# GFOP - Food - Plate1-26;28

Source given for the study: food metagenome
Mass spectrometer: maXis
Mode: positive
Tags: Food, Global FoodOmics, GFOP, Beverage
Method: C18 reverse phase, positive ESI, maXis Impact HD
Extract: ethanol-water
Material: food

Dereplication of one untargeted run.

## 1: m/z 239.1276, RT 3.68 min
135.1163;100.0 [C10H15+]
93.0703;59.4 [C7H9+]
107.0855;37.0 [C8H11+]
105.0183;16.4 [C3H5O4+]
91.0551;13.3 [C7H7+]
108.0890;8.3
87.0080;7.1 [C3H3O3+]
136.1216;7.1
119.0853;6.1 [C9H11+]
149.1342;5.8
Result: C13H19O4+; most likely C13H18O4 as [M+H]+. No structure assigned.

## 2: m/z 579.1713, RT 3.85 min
399.1065;100.0 [C21H19O8+]
355.0811;92.6 [C19H15O7+]
381.0967;65.6 [C21H17O7+]
313.0710;63.4 [C17H13O6+]
337.0705;53.3 [C19H13O6+]
299.0553;42.8 [C16H11O6+]
417.1174;38.1 [C21H21O9+]
343.0815;33.3 [C18H15O7+]
356.0849;24.9
400.1105;22.1
Result: C27H31O14+; most likely C27H30O14 as [M+H]+. No structure assigned. Class: Flavonoids.

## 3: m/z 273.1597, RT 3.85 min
168.0811;100.0 [C12H10N+]
144.0795;73.2 [C10H10N+]
196.1117;67.9 [C14H14N+]
200.1433;55.2 [C14H18N+]
256.1336;35.5 [C16H18NO2+]
156.0805;27.1 [C11H10N+]
169.0853;26.0
130.0657;25.8 [C9H8N+]
214.0863;24.6 [C13H12NO2+]
154.0657;24.4 [C11H8N+]
Result: C16H21N2O2+; most likely C16H20N2O2 as [M+H]+. No structure assigned.
Chance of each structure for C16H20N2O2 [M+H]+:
CC(C)CC1NC(C(=O)O)Cc2c1[nH]c1ccccc21, p=0.25
CCCCC1NC(C(=O)O)Cc2c1[nH]c1ccccc21, p=0.06
CC(C)=CCc1[nH]c2ccccc2c1CC(N)C(=O)O, p=0.04
something else, p=0.65

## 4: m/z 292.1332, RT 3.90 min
159.0673;100.0 [C10H9NO+•]
133.0645;54.1 [C9H9O+]
158.0593;22.1 [C10H8NO+]
160.0719;15.8
130.0648;13.6 [C9H8N+]
105.0697;9.9 [C8H9+]
134.0677;4.4
Result: The ion is C19H18NO2+.

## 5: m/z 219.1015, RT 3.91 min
174.0667;100.0 [C11H10O2+•]
129.0698;66.7 [C10H9+]
141.0697;56.5 [C11H9+]
158.0716;52.5 [C11H10O+•]
189.0894;42.0
145.0630;36.1
157.0652;34.6 [C11H9O+]
186.0670;33.2 [C12H10O2+•]
131.0861;31.3 [C10H11+]
131.0486;31.1 [C9H7O+]
Result: The ion is C13H15O3+.

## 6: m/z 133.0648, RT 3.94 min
105.0696;100.0 [C8H9+]
103.0536;75.0 [C8H7+]
115.0541;55.8 [C9H7+]
105.0447;55.1
133.0646;41.6 [C9H9O+ precursor]
95.0488;40.7 [C6H7O+]
107.0487;40.6 [C7H7O+]
79.0547;39.5 [C6H7+]
131.0493;32.9
94.0421;23.7 [C6H6O+•]
Result: The ion is C9H9O+.
Chance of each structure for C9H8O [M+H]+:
2H-1-Benzopyran, C1=Cc2ccccc2OC1, p=0.17
4-prop-2-ynylphenol, C#CCc1ccc(O)cc1, p=0.08
something else, p=0.75

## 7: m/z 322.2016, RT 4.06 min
124.1116;100.0 [C8H14N+]
322.2013;80.0 [C18H28NO4+ precursor]
93.0700;17.1 [C7H9+]
125.1158;9.4
135.0799;5.5 [C9H11O+]
249.1733;3.3
91.0537;2.9
234.1492;2.6
Result: C18H28NO4+; most likely C18H27NO4 as [M+H]+. No structure assigned.

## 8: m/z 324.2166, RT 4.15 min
124.1117;100.0 [C8H14N+]
324.2166;59.1 [C18H30NO4+ precursor]
322.2007;37.8
93.0698;25.0 [C7H9+]
125.1154;8.9
140.1081;3.1
135.0798;3.0
91.0539;2.8
95.0844;2.0
Result: C18H30NO4+; most likely C18H29NO4 as [M+H]+. No structure assigned.
Chance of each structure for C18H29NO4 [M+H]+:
CN1C2CCC1CC(OC(=O)C1C(O)C(O)C3CC1C3(C)C)C2, p=0.24
something else, p=0.76

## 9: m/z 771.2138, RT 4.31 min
271.0598;100.0 [C15H11O5+]
272.0635;16.7
207.0646;16.0 [C11H11O4+]
433.1136;3.1
275.0916;2.9
321.0973;2.1
167.0340;2.1
273.0661;2.0
175.0391;2.0
Result: The ion is C37H39O18+. Class: Flavonoids.

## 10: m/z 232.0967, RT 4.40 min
186.0912;100.0 [C12H12NO+]
130.0639;35.8 [C9H8N+]
103.0531;29.4 [C8H7+]
184.0762;17.7 [C12H10NO+]
158.0960;14.6 [C11H12N+]
143.0735;14.3 [C10H9N+•]
91.0544;13.6 [C7H7+]
107.0494;11.0 [C7H7O+]
120.0810;10.4 [C8H10N+]
79.0543;8.0 [C6H7+]
Result: C13H14NO3+; most likely C13H13NO3 as [M+H]+. No structure assigned. Class: Carboxylic acids and derivatives.
Chance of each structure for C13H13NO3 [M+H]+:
2-(furan-2-ylamino)-3-phenylpropanoic acid, O=C(O)C(Cc1ccccc1)Nc1ccco1, p=0.14
O=C(O)C(Cc1ccccc1)N1CC=CC1=O (in silico), p=0.14
2-(but-3-ynoylamino)-3-phenylpropanoic acid, C#CCC(=O)NC(Cc1ccccc1)C(=O)O, p=0.03
something else, p=0.69

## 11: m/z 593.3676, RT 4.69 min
289.2162;100.0 [C19H29O2+]
161.1322;22.0 [C12H17+]
290.2202;20.5
271.2061;13.1 [C19H27O+]
431.3179;9.6
253.1943;7.2 [C19H25+]
433.3286;4.7
113.0585;4.7 [C6H9O2+]
145.0487;3.4
593.3679;2.8 [C33H53O9+ precursor]
Result: The ion is C33H53O9+. Class: Steroids and steroid derivatives.

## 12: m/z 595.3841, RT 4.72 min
289.2159;100.0 [C19H29O2+]
433.3312;20.3 [C27H45O4+]
290.2195;19.8
161.1324;17.0 [C12H17+]
271.2046;10.6 [C19H27O+]
253.1947;7.6 [C19H25+]
595.3842;7.0 [C33H55O9+ precursor]
115.0754;6.6 [C6H11O2+]
434.3341;6.1
167.1063;3.6
Result: C33H55O9+; most likely C33H54O9 as [M+H]+. No structure assigned. Class: Steroids and steroid derivatives.

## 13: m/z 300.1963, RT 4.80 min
132.0805;100.0 [C9H10N+]
105.0703;12.8 [C8H9+]
107.0859;12.4 [C8H11+]
178.0880;12.2
120.0807;9.6 [C8H10N+]
190.0847;9.3
133.0829;8.7
103.0546;8.1 [C8H7+]
153.0215;7.4
198.1285;7.1
Result: C19H26NO2+; most likely C19H25NO2 as [M+H]+. No structure assigned. Class: Carboxylic acids and derivatives.
Chance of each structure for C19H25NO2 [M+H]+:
CC1=C(CNC(Cc2ccccc2)C(=O)O)C(C)(C)CC=C1, p=0.28
something else, p=0.72

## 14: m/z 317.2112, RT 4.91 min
133.1016;100.0 [C10H13+]
119.0853;69.5 [C9H11+]
95.0856;66.0 [C7H11+]
145.1008;63.0 [C11H13+]
161.0961;60.9 [C11H13O+]
159.1159;60.3 [C12H15+]
131.0853;59.6 [C10H11+]
105.0697;58.0 [C8H9+]
93.0700;53.7 [C7H9+]
135.0801;53.5 [C9H11O+]
Result: The ion is C20H29O3+.

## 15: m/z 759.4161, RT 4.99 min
269.2260;100.0 [C20H29+]
129.0545;52.9 [C6H9O3+]
287.2370;51.4 [C20H31O+]
147.0650;38.7 [C6H11O4+]
149.1318;38.4 [C11H17+]
213.1642;35.5 [C16H21+]
161.1326;31.9 [C12H17+]
147.1164;30.7 [C11H15+]
201.1635;27.7 [C15H21+]
135.1167;25.0 [C10H15+]
Result: C38H63O15+; most likely C38H62O15 as [M+H]+. No structure assigned. Class: Prenol lipids.

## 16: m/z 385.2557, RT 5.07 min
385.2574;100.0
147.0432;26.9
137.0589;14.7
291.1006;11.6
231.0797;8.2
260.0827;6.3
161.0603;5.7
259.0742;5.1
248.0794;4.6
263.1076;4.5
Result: No annotation.

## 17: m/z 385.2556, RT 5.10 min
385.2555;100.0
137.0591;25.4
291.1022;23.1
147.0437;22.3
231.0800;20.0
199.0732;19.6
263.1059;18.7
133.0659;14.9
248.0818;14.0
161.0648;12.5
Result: Unknown.

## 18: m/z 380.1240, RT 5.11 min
263.0801;100.0 [C16H11N2O2+]
281.0922;30.7 [C16H13N2O3+]
309.0861;16.7 [C17H13N2O4+]
264.0835;16.2
137.0600;5.8 [C8H9O2+]
282.0939;5.4
291.0789;5.0
206.0843;4.8
207.0901;4.4
327.2531;4.4
Result: C20H18N3O5+; most likely C20H17N3O5 as [M+H]+. No structure assigned.
Chance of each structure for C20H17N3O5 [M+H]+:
CC(NC(=O)c1cc2c([nH]c3ccccc32)c(-c2ccc(CO)o2)n1)C(=O)O (in silico), p=0.20
something else, p=0.80

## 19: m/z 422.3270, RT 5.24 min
113.0594;100.0 [C6H9O2+]
422.3259;31.7 [C25H44NO4+ precursor]
345.2434;11.3
141.0543;8.5 [C7H9O3+]
277.1800;7.9 [C17H25O3+]
209.1166;5.4 [C12H17O3+]
104.1055;4.0
121.1012;4.0 [C9H13+]
142.0621;3.9
114.0625;3.6
Result: The ion is C25H44NO4+. Class: Prenol lipids.

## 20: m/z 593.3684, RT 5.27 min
289.2157;100.0 [C19H29O2+]
161.1317;23.2 [C12H17+]
290.2204;20.2
431.3156;19.1 [C27H43O4+]
271.2052;16.6 [C19H27O+]
253.1940;10.8 [C19H25+]
432.3199;7.5
179.1060;4.6 [C11H15O2+]
127.0384;3.7
149.0952;3.7
Result: The ion is C33H53O9+. Class: Steroids and steroid derivatives.

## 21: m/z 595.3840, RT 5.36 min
289.2162;100.0 [C19H29O2+]
433.3312;42.7 [C27H45O4+]
290.2198;21.5
161.1323;15.4 [C12H17+]
434.3340;13.0
271.2056;10.1 [C19H27O+]
253.1956;7.4
145.0495;3.4
127.0391;2.9
291.2234;2.2
Result: C33H55O9+; most likely C33H54O9 as [M+H]+. No structure assigned. Class: Steroids and steroid derivatives.

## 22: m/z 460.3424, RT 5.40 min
124.1118;100.0 [C8H14N+]
460.3427;69.6 [C28H46NO4+ precursor]
142.1225;51.8 [C8H16NO+]
238.1439;13.3 [C13H20NO3+]
125.1161;10.3
239.1507;8.3
96.0803;4.8 [C6H10N+]
442.3304;4.7 [C28H44NO3+]
140.1075;4.5 [C8H14NO+]
93.0705;4.4 [C7H9+]
Result: The ion is C28H46NO4+.

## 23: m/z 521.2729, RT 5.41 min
521.2706;100.0 [C26H42NaO9+ precursor]
203.0516;10.9 [C6H12NaO6+]
299.0716;7.3
519.2573;4.3
300.0844;2.9 [C13H16O8+•]
359.2198;2.5 [C20H32NaO4+]
431.2418;2.4 [C25H35O6+]
379.2112;2.3 [C21H31O6+]
204.0533;2.2
Result: C26H42NaO9+; most likely C26H42O9 as [M+Na]+. No structure assigned.

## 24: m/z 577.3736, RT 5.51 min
273.2212;100.0 [C19H29O+]
255.2102;23.8 [C19H27+]
161.1328;23.5 [C12H17+]
274.2246;21.6
417.3340;10.8 [C27H45O3+]
415.3211;9.0 [C27H43O3+]
147.1152;5.0
113.0595;4.9 [C6H9O2+]
145.0498;3.2
256.2151;2.8
Result: The ion is C33H53O8+.

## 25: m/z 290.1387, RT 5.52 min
117.0693;100.0 [C9H9+]
173.0586;31.8 [C11H9O2+]
115.0537;21.7 [C9H7+]
145.0652;12.5 [C10H9O+]
118.0730;8.3
107.0830;6.0
123.1143;5.5
81.0680;4.2
91.0527;3.8
119.0828;3.8
Result: The ion is C16H20NO4+. Class: Carboxylic acids and derivatives.

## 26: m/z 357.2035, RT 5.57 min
357.2051;100.0 [C20H30NaO4+ precursor]
137.0592;7.8 [C8H9O2+]
163.0776;5.0
286.1812;4.4
133.0619;4.4 [C7H10NaO+]
Result: The ion is C20H30NaO4+.

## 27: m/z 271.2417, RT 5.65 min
161.1313;100.0 [C12H17+]
271.2426;93.8 [C20H31+ precursor]
121.0999;83.0
107.0851;79.2 [C8H11+]
215.1798;78.3 [C16H23+]
119.0852;77.0 [C9H11+]
147.1168;69.9 [C11H15+]
159.1170;66.7 [C12H15+]
133.1010;63.3 [C10H13+]
175.1476;62.9 [C13H19+]
Result: The ion is C20H31+.

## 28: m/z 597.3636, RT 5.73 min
271.2416;100.0 [C20H31+]
149.1329;38.2 [C11H17+]
129.0543;36.0 [C6H9O3+]
161.1320;27.9 [C12H17+]
271.2065;27.9
272.2444;26.6
85.0290;26.3 [C4H5O2+]
289.2530;25.5 [C20H33O+]
163.1484;22.4 [C12H19+]
147.0656;20.8 [C6H11O4+]
Result: The ion is C32H53O10+. Class: Prenol lipids.

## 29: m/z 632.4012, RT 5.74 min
271.2418;100.0 [C20H31+]
215.1787;59.1 [C16H23+]
149.1322;54.6 [C11H17+]
129.0536;43.2 [C6H9O3+]
147.0635;39.5
161.1317;36.1 [C12H17+]
121.1008;35.9 [C9H13+]
163.1481;35.9 [C12H19+]
85.0273;34.0 [C4H5O2+]
107.0843;28.0
Result: C32H58NO11+; most likely C32H54O11 as [M+NH4]+. No structure assigned. Class: Prenol lipids.
Chance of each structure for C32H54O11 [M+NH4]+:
C=CC(C)(CCC=C(C)CCC=C(C)CCC=C(C)COC1OC(C)C(O)C(O)C1O)OC1OC(CO)C(O)C(O)C1O (in silico), p=0.09
C=CC(C)(CCC=C(C)CCC=C(C)CCC=C(C)COC1OC(CO)C(O)C(O)C1O)OC1OC(C)C(O)C(O)C1O (in silico), p=0.04
C=CC(C)(CCC=C(C)CCC=C(C)CCC=C(C)CO)OC1OC(CO)C(OC2OC(C)C(O)C(O)C2O)C(O)C1O, p=0.04
something else, p=0.83

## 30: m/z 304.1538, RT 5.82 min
117.0698;100.0 [C9H9+]
173.0601;33.4 [C11H9O2+]
115.0546;16.5 [C9H7+]
145.0639;11.5 [C10H9O+]
118.0747;8.6
169.0747;5.4
174.0921;4.7
107.0850;4.6 [C8H11+]
230.0802;4.4 [C13H12NO3+]
202.0851;4.2 [C12H12NO2+]
Result: The ion is C17H22NO4+. Class: Carboxylic acids and derivatives.
